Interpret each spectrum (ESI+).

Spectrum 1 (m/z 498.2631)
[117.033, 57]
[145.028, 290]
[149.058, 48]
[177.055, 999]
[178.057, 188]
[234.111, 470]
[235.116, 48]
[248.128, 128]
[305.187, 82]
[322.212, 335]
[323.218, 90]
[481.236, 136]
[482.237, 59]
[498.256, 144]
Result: Composition C27H36N3O6+; not identified further. Likely class: Cinnamic acids and derivatives. Eluted at 3.9 min.
Peaks: 117.033 C8H5O+; 145.028 C9H5O2+; 177.055 C10H9O3+; 234.111 C13H16NO3+; 248.128 C14H18NO3+; 322.212 C17H28N3O3+; 481.236 C27H33N2O6+ (loss of NH3); 498.256 precursor

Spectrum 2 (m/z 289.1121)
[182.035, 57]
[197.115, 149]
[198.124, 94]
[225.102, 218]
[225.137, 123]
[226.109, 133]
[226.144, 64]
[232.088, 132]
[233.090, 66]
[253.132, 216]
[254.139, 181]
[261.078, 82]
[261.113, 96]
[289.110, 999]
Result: Level 3: C16H17ClN2O | [M+H]+ | Tetrazepam or isomer | CN1C(=O)CN=C(C2=CCCCC2)c2cc(Cl)ccc21. Eluted at 4.9 min.
Peaks: 182.035 C9H9ClNO+; 225.137 C15H17N2+ (loss of CHClO); 232.088 C14H15ClN+ (loss of C2H3NO); 253.132 C16H17N2O+ (loss of HCl); 261.078 C14H14ClN2O+ (loss of C2H4); 261.113 C15H18ClN2+ (loss of CO); 289.110 precursor

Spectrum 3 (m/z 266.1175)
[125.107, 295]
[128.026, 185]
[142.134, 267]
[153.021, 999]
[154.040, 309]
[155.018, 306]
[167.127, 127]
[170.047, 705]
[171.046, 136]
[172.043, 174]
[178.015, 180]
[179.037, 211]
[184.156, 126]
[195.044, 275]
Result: C12H17ClN5+; most likely C12H16ClN5 as [M+H]+. No structure assigned. Eluted at 5.1 min.
Peaks: 125.107 C7H13N2+; 153.021 C7H6ClN2+; 154.040 C8H9ClN+; 167.127 C8H15N4+ (loss of C4H2ClN); 170.047 C7H9ClN3+ (loss of C5H8N2); 178.015 C8H5ClN3+ (loss of C4H12N2); 179.037 C9H8ClN2+ (loss of C3H9N3); 195.044 C8H8ClN4+ (loss of C4H9N)

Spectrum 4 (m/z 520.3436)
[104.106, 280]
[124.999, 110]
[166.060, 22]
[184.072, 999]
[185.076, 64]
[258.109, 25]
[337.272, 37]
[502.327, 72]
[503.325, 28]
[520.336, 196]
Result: LPC 18:2, C26H50NO7P, [M+H]+ (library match). Belongs to lysophosphatidylcholine. Eluted at 7.3 min.
Peaks: 104.106 C5H14NO+; 124.999 C2H6O4P+; 184.072 C5H15NO4P+; 502.327 C26H49NO6P+ (loss of H2O); 520.336 precursor

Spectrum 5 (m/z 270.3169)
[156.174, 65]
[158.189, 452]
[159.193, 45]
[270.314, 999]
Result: Composition C18H40N+; not identified further. Likely class: Organonitrogen compounds. May be an in-source fragment. Eluted at 7.3 min.
Peaks: 156.174 C10H22N+; 158.189 C10H24N+; 270.314 precursor

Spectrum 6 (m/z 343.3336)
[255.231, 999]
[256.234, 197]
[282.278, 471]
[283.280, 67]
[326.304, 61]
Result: C20H43N2O2+; most likely C20H42N2O2 as [M+H]+. No structure assigned. Eluted at 7.4 min.
Candidates for C20H42N2O2 [M+H]+, with the chance of each: CCCCCCCCCCCCCCCC(=O)N(CCN)CCO (in silico) 13%; N-[2-(2-hydroxyethylamino)ethyl]hexadecanamide, CCCCCCCCCCCCCCCC(=O)NCCNCCO 5%; something else 82%
Peaks: 255.231 C16H31O2+ (loss of C4H12N2); 282.278 C18H36NO+ (loss of C2H7NO); 326.304 C20H40NO2+ (loss of NH3)

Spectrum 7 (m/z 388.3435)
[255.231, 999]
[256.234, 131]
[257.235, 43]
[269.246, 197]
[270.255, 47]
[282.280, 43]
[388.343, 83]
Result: Composition C22H46NO4+; not identified further. Likely class: Fatty Acyls. Eluted at 7.7 min.
Peaks: 255.231 C16H31O2+; 269.246 C17H33O2+; 282.280 C18H36NO+; 388.343 precursor

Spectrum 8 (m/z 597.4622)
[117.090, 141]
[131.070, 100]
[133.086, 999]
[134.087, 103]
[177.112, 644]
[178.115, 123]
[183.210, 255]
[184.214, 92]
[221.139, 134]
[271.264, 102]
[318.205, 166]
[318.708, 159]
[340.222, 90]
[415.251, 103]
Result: C31H65O10+; most likely C31H64O10 as [M+H]+. No structure assigned. Eluted at 8.8 min.
Candidates for C31H64O10 [M+H]+, with the chance of each: CCCCCCCCCCCCCOCCOCCOCCOCCOCCOCCOCCOCCOCCO 44%; CC(C)CCCCCCCCCCOCCOCCOCCOCCOCCOCCOCCOCCOCCO 6%; CCCCCCCCCCC(C)COCCOCCOCCOCCOCCOCCOCCOCCOCCO 3%; CCC(C)CCCCCCCCCOCCOCCOCCOCCOCCOCCOCCOCCOCCO (in silico) 3%; something else 44%
Peaks: 117.090 C6H13O2+; 131.070 C6H11O3+; 133.086 C6H13O3+; 183.210 C13H27+; 221.139 C10H21O5+; 271.264 C17H35O2+; 415.251 C18H39O10+

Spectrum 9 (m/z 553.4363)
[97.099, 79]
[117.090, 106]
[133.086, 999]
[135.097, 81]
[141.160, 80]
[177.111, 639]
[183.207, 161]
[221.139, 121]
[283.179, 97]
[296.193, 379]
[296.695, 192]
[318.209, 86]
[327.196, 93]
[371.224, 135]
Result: Composition C29H61O9+; not identified further. This ion alone may not settle the call. Eluted at 8.9 min.
Peaks: 117.090 C6H13O2+; 133.086 C6H13O3+; 221.139 C10H21O5+; 371.224 C16H35O9+

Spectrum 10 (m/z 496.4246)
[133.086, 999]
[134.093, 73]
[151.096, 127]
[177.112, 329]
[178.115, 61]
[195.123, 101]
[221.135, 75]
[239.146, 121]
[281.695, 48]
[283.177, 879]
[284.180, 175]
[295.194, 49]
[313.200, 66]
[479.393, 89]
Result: C26H58NO7+; most likely C26H54O7 as [M+NH4]+. No structure assigned. Likely class: Organooxygen compounds. Eluted at 9.3 min.
Candidates for C26H54O7 [M+NH4]+, with the chance of each: 3,6,9,12,15,18-Hexaoxadotriacontan-1-ol, CCCCCCCCCCCCCCOCCOCCOCCOCCOCCOCCO 43%; CCCCCCCCCCCCC(C)OCCOCCOCCOCCOCCOCCO (in silico) 7%; something else 50%
Peaks: 151.096 C6H15O4+; 195.123 C8H19O5+; 239.146 C10H23O6+; 283.177 C12H27O7+; 479.393 C26H55O7+ (loss of NH3)

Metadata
Species named by the depositors: Homo sapiens
Acquired on: maXis
Material: child mattress dust
Study: Mattress Dust
